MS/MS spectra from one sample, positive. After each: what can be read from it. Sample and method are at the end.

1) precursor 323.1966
323.1971 50 C17H27N2O4+ (precursor)
306.1348 13
305.1512 7
295.1666 4
288.1240 8
277.1917 17 C16H25N2O2+ loss of CH2O2
210.1131 13 C11H16NO3+
198.1128 4
195.1134 5 C10H15N2O2+
180.1024 3
177.1029 6 C10H13N2O+
164.1075 100 C10H14NO+
96.0451 19 C5H6NO+
86.0973 3
70.0659 6 C4H8N+
What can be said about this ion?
Composition C17H27N2O4+; not identified further. tR 6.8 min.

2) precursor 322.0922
304.1653 70
304.1201 36
304.0818 33 C15H14NO6+ loss of H2O
286.0721 23 C15H12NO5+ loss of 2 H2O
276.1251 22
276.0878 23 C14H14NO5+ loss of CH2O2
268.1668 34
258.0766 34 C14H12NO4+ loss of CH2O2 + H2O
230.0827 21 C13H12NO3+ loss of C2H4O4
193.1000 20
175.0877 30
164.1074 76
154.0504 82 C7H8NO3+
96.0452 25 C5H6NO+
86.0974 23
81.0343 33 C5H5O+
72.0817 25 C4H10N+
70.0660 100 C4H8N+
Identity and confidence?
Ion formula probably C15H16NO7+. tR 6.8 min.

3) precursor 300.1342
300.1348 100 C16H18N3O3+ (precursor)
282.1544 8
264.1440 5
214.1275 24
213.1235 12
211.0876 9 C13H11N2O+ loss of C3H7NO2
203.1396 6
197.1293 6
185.1292 6
183.1497 8
183.0924 76 C12H11N2+
169.0978 15 C8H13N2O2+
168.1023 5 C9H14NO2+
157.1341 34
141.1027 19 C7H13N2O+
116.0712 58 C5H10NO2+
86.0972 24 C5H12N+
70.0660 67 C4H8N+
What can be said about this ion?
Ion formula probably C16H18N3O3+. tR 6.8 min.

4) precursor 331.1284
331.1303 100 C17H19N2O5+ (precursor)
313.1437 25
313.1190 32 C17H17N2O4+ loss of H2O
285.1473 21
267.1348 32
253.1557 11
196.0610 6 C9H10NO4+
187.1444 8
186.0767 63 C8H12NO4+
169.0767 24 C11H9N2+
168.0662 45 C8H10NO3+
121.0653 5 C8H9O+
116.0712 9 C5H10NO2+
110.0719 4
96.0452 4 C5H6NO+
86.0973 10 C5H12N+
72.0816 14 C4H10N+
70.0659 21 C4H8N+
Annotation?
Ion formula probably C17H19N2O5+. tR 6.8 min.

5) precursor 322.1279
322.1306 100 C16H20NO6+ (precursor)
305.1522 9
304.1666 25
304.1204 14 C16H18NO5+ loss of H2O
304.0826 11
286.0721 8
277.1913 14
268.1657 10
258.0768 13 C14H12NO4+ loss of C2H8O2
210.1130 12 C11H16NO3+
179.1183 8
175.0876 8
164.1075 80 C10H14NO+
154.0507 10 C7H8NO3+
96.0451 19 C5H6NO+
86.0972 11 C5H12N+
81.0342 14 C5H5O+
70.0659 39 C4H8N+
What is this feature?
Composition C16H20NO6+; not identified further. tR 6.8 min.

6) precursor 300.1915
214.1272 4
211.0872 8
203.1395 10 C9H19N2O3+ loss of C5H7NO
197.1292 5 C10H17N2O2+
185.1287 4 C9H17N2O2+
184.0958 4
183.0922 74 C12H11N2+
169.0976 31 C8H13N2O2+
168.1025 11 C9H14NO2+
158.1180 4
157.1340 27 C8H17N2O+
141.1027 38 C7H13N2O+
116.0711 48 C5H10NO2+
86.0972 18 C5H12N+
70.0659 100 C4H8N+
What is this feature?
Ion C14H26N3O4+, likely [M+H]+ of C14H25N3O4; structure open. tR 6.8 min.
Structure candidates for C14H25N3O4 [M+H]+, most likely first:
  Ala-Ile-Pro, CCC(C)C(NC(=O)C(C)N)C(=O)N1CCCC1C(=O)O: 20%
  Ala-Leu-Pro, CC(C)CC(NC(=O)C(C)N)C(=O)N1CCCC1C(=O)O: 7%
  none of these: 73%

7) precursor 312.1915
294.1328 10
289.0984 8
267.1350 45 C13H19N2O4+ loss of C2H7N
245.1087 12
214.1196 13 C9H16N3O3+ loss of C6H10O
197.1290 32 C10H17N2O2+
197.0935 8 C9H13N2O3+
196.0612 12 C9H10NO4+
181.0804 11
169.1341 94 C9H17N2O+
168.0661 100 C8H10NO3+
153.0863 12
152.0826 12 C7H10N3O+
116.0712 24 C5H10NO2+
110.0718 12 C5H8N3+
86.0972 15 C5H12N+
72.0816 36 C4H10N+
70.0660 54 C4H8N+
What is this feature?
Ion C15H26N3O4+, likely [M+H]+ of C15H25N3O4; structure open. tR 6.8 min.

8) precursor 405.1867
387.1671 21
267.1349 19 C13H19N2O4+
244.1458 28
243.1354 97 C11H19N2O4+
239.1395 51 C12H19N2O3+
230.1396 22 C11H20NO4+
221.1290 22 C12H17N2O2+
197.1290 100 C10H17N2O2+
196.0610 26 C9H10NO4+
192.0665 22 C10H10NO3+
177.0552 27 C10H9O3+
132.1023 58 C6H14NO2+
126.0555 29 C6H8NO2+
97.0291 31 C5H5O2+
86.0972 66 C5H12N+
84.0452 20 C4H6NO+
72.0815 20 C4H10N+
70.0660 58 C4H8N+
Best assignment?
C17H29N2O9+ fits the precursor and fragments; [M+H]+ of C17H28N2O9. Structure not assigned. tR 6.8 min.

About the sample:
Source given for the study: cereal vinegar sediment (food)
Acquired on: Q Exactive HF-X
Preparation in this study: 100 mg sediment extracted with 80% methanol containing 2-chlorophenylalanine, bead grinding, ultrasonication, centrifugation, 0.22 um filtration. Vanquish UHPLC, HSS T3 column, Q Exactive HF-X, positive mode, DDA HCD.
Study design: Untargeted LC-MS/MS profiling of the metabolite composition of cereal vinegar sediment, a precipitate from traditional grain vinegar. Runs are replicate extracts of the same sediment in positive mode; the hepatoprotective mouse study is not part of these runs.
Sample metadata: extract: 80% methanol; material: cereal vinegar sediment; method: positive mode, HSS T3, Q Exactive HF-X
Data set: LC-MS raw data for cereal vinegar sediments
Tags: cereal vinegar sediment, LC-MS
